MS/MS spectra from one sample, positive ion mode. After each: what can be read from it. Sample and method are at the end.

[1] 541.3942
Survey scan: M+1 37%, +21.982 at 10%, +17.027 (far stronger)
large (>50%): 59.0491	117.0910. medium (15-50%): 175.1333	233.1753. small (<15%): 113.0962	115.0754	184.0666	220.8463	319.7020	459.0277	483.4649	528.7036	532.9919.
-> [M+H]+ of C27H56O10. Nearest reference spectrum PPG (9), CC(O)COC(C)COC(C)COC(C)COC(C)COC(C)COC(C)COC(C)COC(C)CO; the fit is partial, so an isomer is as likely. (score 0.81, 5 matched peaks). RT = 2.3 min Collision energy 23.
Fragment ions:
59.0491 C3H7O+
115.0754 C6H11O2+
117.0910 C6H13O2+
175.1333 C9H19O3+
233.1753 C12H25O4+

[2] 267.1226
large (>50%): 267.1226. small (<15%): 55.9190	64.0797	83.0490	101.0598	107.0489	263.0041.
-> The ion is C14H19O5+. RT = 2.7 min Collision energy 23.
Fragment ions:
83.0490 C5H7O+
101.0598 C5H9O2+
107.0489 C7H7O+
267.1226 C14H19O5+ precursor

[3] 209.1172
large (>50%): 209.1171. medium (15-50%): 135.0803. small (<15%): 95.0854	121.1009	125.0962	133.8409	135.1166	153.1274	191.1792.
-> The ion is C12H17O3+. RT = 2.1 min Collision energy 23.
Fragment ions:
95.0854 C7H11+
121.1009 C9H13+
125.0962 C8H13O+
135.0803 C9H11O+
135.1166 C10H15+
153.1274 C10H17O+
209.1171 C12H17O3+ precursor

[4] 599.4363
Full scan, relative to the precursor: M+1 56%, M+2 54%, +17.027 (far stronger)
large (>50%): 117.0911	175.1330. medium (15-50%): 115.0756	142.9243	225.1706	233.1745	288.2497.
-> [M+H]+ of C30H62O11: PPG (10), CC(O)COC(C)COC(C)COC(C)COC(C)COC(C)COC(C)COC(C)COC(C)COC(C)CO, or an isomer much like it. Likely class: Organooxygen compounds. RT = 2.1 min Collision energy 23.
Fragment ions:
115.0756 C6H11O2+
117.0911 C6H13O2+
175.1330 C9H19O3+
233.1745 C12H25O4+
Possible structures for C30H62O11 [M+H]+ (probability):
PPG (10), CC(O)COC(C)COC(C)COC(C)COC(C)COC(C)COC(C)COC(C)COC(C)COC(C)CO, p=49%
CC(O)COC(C)COC(C)COC(C)COC(C)COCC(C)OCC(C)OCC(C)OCC(C)OCC(C)O, p=9%
not listed, p=42%

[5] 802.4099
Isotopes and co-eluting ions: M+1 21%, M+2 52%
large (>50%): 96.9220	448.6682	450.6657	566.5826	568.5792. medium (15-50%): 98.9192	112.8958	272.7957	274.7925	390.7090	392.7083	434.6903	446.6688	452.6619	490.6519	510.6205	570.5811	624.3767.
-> Not annotated. RT = 1.5 min Collision energy 23.

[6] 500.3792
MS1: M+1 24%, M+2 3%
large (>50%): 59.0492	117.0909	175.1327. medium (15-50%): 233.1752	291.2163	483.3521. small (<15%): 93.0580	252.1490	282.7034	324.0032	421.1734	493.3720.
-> C24H50O9, seen as [M+NH4]+; assigned to PPG (8), CC(O)COC(C)COC(C)COC(C)COC(C)COC(C)COC(C)COC(C)CO. Likely class: Organooxygen compounds. RT = 2.2 min Collision energy 23.
Fragment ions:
59.0492 C3H7O+
117.0909 C6H13O2+
175.1327 C9H19O3+
233.1752 C12H25O4+
483.3521 C24H51O9+
Possible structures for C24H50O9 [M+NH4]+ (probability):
PPG (8), CC(O)COC(C)COC(C)COC(C)COC(C)COC(C)COC(C)COC(C)CO, p=91%
not listed, p=9%

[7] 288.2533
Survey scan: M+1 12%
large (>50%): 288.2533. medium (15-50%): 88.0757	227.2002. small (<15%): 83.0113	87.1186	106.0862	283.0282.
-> [M+H]+ of C16H33NO3: Lauryl diethanolamide, CCCCCCCCCCCC(=O)N(CCO)CCO, or an isomer much like it. Likely class: Fatty Acyls. RT = 2.4 min Collision energy 23.
Fragment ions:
88.0757 C4H10NO+
106.0862 C4H12NO2+
227.2002 C14H27O2+
288.2533 C16H34NO3+ precursor
Possible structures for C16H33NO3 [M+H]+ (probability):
Lauryl diethanolamide, CCCCCCCCCCCC(=O)N(CCO)CCO, p=15%
not listed, p=85%

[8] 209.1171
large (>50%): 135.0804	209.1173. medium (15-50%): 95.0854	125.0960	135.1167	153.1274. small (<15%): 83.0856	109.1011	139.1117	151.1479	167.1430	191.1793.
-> The ion is C12H17O3+. RT = 2.5 min Collision energy 23.
Fragment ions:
83.0856 C6H11+
95.0854 C7H11+
109.1011 C8H13+
125.0960 C8H13O+
135.0804 C9H11O+
135.1167 C10H15+
139.1117 C9H15O+
153.1274 C10H17O+
209.1173 C12H17O3+ precursor

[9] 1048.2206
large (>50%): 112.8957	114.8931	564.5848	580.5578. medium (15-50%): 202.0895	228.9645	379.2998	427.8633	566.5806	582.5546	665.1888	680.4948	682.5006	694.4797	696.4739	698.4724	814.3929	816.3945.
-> Unknown. RT = 1.5 min Collision energy 23.

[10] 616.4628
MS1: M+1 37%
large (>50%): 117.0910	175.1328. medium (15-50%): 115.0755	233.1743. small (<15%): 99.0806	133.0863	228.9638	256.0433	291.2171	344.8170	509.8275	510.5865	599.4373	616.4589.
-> [M+NH4]+ of C30H62O11: PPG (10), CC(O)COC(C)COC(C)COC(C)COC(C)COC(C)COC(C)COC(C)COC(C)COC(C)CO, or an isomer much like it. RT = 2.4 min Collision energy 23.
Fragment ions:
99.0806 C6H11O+
115.0755 C6H11O2+
117.0910 C6H13O2+
133.0863 C6H13O3+
175.1328 C9H19O3+
233.1743 C12H25O4+
291.2171 C15H31O5+
599.4373 C30H63O11+
616.4589 C30H66NO11+ precursor
Possible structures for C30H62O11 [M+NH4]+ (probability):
PPG (10), CC(O)COC(C)COC(C)COC(C)COC(C)COC(C)COC(C)COC(C)COC(C)COC(C)CO, p=47%
CC(O)COC(C)COC(C)COC(C)COC(C)COCC(C)OCC(C)OCC(C)OCC(C)OCC(C)O, p=10%
not listed, p=43%

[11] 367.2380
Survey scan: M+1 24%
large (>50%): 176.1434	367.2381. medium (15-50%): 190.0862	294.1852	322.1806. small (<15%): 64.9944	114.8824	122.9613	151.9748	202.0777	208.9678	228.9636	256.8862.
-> Neutral formula C23H30N2O2 ([M+H]+); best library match 2-Benzyl-2-dimethylamino-1-(4-morpholinophenyl)-1-butanone, SMILES CCC(Cc1ccccc1)(C(=O)c1ccc(N2CCOCC2)cc1)N(C)C. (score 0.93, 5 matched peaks). RT = 2.6 min Collision energy 23.
Fragment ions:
176.1434 C12H18N+
190.0862 C11H12NO2+
294.1852 C20H24NO+
322.1806 C21H24NO2+
367.2381 C23H31N2O2+ precursor

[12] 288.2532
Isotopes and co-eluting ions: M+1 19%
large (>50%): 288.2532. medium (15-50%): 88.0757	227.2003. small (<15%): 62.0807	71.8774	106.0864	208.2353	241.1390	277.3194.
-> [M+H]+ of C16H33NO3: Lauryl diethanolamide, CCCCCCCCCCCC(=O)N(CCO)CCO, or an isomer much like it. Likely class: Fatty Acyls. RT = 2.2 min Collision energy 23.
Fragment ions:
88.0757 C4H10NO+
106.0864 C4H12NO2+
227.2003 C14H27O2+
288.2532 C16H34NO3+ precursor
Possible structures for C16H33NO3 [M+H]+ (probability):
Lauryl diethanolamide, CCCCCCCCCCCC(=O)N(CCO)CCO, p=15%
not listed, p=85%

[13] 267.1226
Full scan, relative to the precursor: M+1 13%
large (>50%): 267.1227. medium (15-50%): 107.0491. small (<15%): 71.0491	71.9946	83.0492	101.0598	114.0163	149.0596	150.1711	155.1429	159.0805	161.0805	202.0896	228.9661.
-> The ion is C14H19O5+. RT = 2.5 min Collision energy 23.
Fragment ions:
71.0491 C4H7O+
83.0492 C5H7O+
101.0598 C5H9O2+
107.0491 C7H7O+
149.0596 C9H9O2+
159.0805 C11H11O+
161.0805 C7H13O4+
267.1227 C14H19O5+ precursor

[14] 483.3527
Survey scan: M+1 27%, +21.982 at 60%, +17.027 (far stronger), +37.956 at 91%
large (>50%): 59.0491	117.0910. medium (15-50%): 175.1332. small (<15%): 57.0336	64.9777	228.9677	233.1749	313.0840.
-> C24H50O9, seen as [M+H]+. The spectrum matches PPG (8), CC(O)COC(C)COC(C)COC(C)COC(C)COC(C)COC(C)COC(C)CO (MSI level 2). Compound class: Organic oxygen compounds / Organooxygen compounds. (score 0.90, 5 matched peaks). RT = 1.8 min Collision energy 23.
Fragment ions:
57.0336 C3H5O+
59.0491 C3H7O+
117.0910 C6H13O2+
175.1332 C9H19O3+
233.1749 C12H25O4+

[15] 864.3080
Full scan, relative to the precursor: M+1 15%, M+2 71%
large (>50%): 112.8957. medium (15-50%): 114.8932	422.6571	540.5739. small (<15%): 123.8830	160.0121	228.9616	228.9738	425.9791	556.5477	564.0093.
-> No confident match or formula. RT = 1.8 min Collision energy 23.

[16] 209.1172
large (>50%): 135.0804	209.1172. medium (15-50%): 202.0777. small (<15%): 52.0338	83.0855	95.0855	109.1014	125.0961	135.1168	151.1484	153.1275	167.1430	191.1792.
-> The ion is C12H17O3+. RT = 2.9 min Collision energy 23.
Fragment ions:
83.0855 C6H11+
95.0855 C7H11+
109.1014 C8H13+
125.0961 C8H13O+
135.0804 C9H11O+
135.1168 C10H15+
153.1275 C10H17O+
209.1172 C12H17O3+ precursor

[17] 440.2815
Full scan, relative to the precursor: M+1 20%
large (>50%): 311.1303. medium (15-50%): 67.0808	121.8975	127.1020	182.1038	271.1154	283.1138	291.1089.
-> No annotation. RT = 2.7 min Collision energy 23.

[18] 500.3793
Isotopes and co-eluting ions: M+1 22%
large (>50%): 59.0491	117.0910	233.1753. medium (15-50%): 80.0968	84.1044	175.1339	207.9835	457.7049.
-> The ion is C24H54NO9+. This ion alone may not settle the call. RT = 1.8 min Collision energy 23.
Fragment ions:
59.0491 C3H7O+
117.0910 C6H13O2+
233.1753 C12H25O4+

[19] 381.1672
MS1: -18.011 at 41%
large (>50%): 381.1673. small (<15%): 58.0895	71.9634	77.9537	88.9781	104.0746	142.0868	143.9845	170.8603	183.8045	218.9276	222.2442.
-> Not annotated. RT = 1.4 min Collision energy 23.

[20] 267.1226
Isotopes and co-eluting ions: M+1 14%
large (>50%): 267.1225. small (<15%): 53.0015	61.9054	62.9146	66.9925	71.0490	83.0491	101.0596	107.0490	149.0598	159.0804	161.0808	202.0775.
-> The ion is C14H19O5+. RT = 2.3 min Collision energy 23.
Fragment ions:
53.0015 C3HO+
71.0490 C4H7O+
83.0491 C5H7O+
101.0596 C5H9O2+
107.0490 C7H7O+
149.0598 C9H9O2+
159.0804 C11H11O+
161.0808 C7H13O4+
267.1225 C14H19O5+ precursor

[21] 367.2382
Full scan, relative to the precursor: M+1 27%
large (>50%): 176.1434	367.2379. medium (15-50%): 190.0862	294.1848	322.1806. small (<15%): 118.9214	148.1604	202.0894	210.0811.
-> C23H30N2O2, seen as [M+H]+; assigned to 2-Benzyl-2-dimethylamino-1-(4-morpholinophenyl)-1-butanone, CCC(Cc1ccccc1)(C(=O)c1ccc(N2CCOCC2)cc1)N(C)C. Likely class: Oxazinanes. RT = 2.2 min Collision energy 23.
Fragment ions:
176.1434 C12H18N+
190.0862 C11H12NO2+
294.1848 C20H24NO+
322.1806 C21H24NO2+
367.2379 C23H31N2O2+ precursor
Possible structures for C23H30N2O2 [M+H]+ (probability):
2-Benzyl-2-dimethylamino-1-(4-morpholinophenyl)-1-butanone, CCC(Cc1ccccc1)(C(=O)c1ccc(N2CCOCC2)cc1)N(C)C, p=93%
not listed, p=7%

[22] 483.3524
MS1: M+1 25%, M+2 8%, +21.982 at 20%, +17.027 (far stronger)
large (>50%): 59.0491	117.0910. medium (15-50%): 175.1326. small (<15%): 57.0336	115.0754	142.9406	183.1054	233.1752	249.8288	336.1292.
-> [M+H]+, C24H50O9, C(OC(C)COC(C)COC(C)COC(C)CO)C(C)OCC(C)OCC(C)OCC(C)O, PPG (8) [level 2]. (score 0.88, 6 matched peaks). RT = 2.2 min Collision energy 23.
Fragment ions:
57.0336 C3H5O+
59.0491 C3H7O+
115.0754 C6H11O2+
117.0910 C6H13O2+
175.1326 C9H19O3+
233.1752 C12H25O4+

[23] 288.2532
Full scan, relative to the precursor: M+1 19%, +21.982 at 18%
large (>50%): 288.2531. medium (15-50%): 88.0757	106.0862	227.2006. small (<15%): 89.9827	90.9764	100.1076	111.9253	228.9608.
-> [M+H]+ of C16H33NO3: Lauryl diethanolamide, CCCCCCCCCCCC(=O)N(CCO)CCO, or an isomer much like it. Likely class: Fatty Acyls. RT = 2.7 min Collision energy 23.
Fragment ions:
88.0757 C4H10NO+
106.0862 C4H12NO2+
227.2006 C14H27O2+
288.2531 C16H34NO3+ precursor
Possible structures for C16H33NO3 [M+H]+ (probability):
Lauryl diethanolamide, CCCCCCCCCCCC(=O)N(CCO)CCO, p=16%
not listed, p=84%

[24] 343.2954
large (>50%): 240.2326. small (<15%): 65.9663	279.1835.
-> The ion is C19H39N2O3+. RT = 2.1 min Collision energy 23.
Fragment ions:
240.2326 C15H30NO+

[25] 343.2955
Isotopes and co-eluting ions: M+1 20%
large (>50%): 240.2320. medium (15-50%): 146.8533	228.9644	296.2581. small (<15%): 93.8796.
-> The ion is C19H39N2O3+. Likely class: Carboxylic acids and derivatives. RT = 2.5 min Collision energy 23.
Fragment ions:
240.2320 C15H30NO+
296.2581 C18H34NO2+

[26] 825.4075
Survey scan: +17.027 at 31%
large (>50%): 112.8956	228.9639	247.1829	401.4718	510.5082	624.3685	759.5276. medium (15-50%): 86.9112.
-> Unknown. RT = 1.8 min Collision energy 23.

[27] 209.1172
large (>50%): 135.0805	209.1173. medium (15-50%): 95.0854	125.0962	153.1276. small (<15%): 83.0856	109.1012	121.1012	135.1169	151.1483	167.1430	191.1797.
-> The ion is C12H17O3+. RT = 2.7 min Collision energy 23.
Fragment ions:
83.0856 C6H11+
95.0854 C7H11+
109.1012 C8H13+
121.1012 C9H13+
125.0962 C8H13O+
135.0805 C9H11O+
135.1169 C10H15+
153.1276 C10H17O+
209.1173 C12H17O3+ precursor

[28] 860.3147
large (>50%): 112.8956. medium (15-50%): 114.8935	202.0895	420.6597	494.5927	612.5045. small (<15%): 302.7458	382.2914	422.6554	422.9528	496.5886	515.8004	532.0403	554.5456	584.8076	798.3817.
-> No annotation. RT = 1.8 min Collision energy 23.

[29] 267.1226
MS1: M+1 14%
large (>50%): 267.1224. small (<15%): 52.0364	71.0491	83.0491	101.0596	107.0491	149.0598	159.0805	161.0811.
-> The ion is C14H19O5+. RT = 2.1 min Collision energy 23.
Fragment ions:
71.0491 C4H7O+
83.0491 C5H7O+
101.0596 C5H9O2+
107.0491 C7H7O+
149.0598 C9H9O2+
159.0805 C11H11O+
161.0811 C7H13O4+
267.1224 C14H19O5+ precursor

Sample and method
Organism or sample type: Homo sapiens
Instrument: Thermo Orbitrap Exploris 240
Run details: treatment: mock infection; material: cultured fibroblast cells; time: 72 hours post infection; strain: HFF-hTERT fibroblasts; infection status: Uninfected
Study: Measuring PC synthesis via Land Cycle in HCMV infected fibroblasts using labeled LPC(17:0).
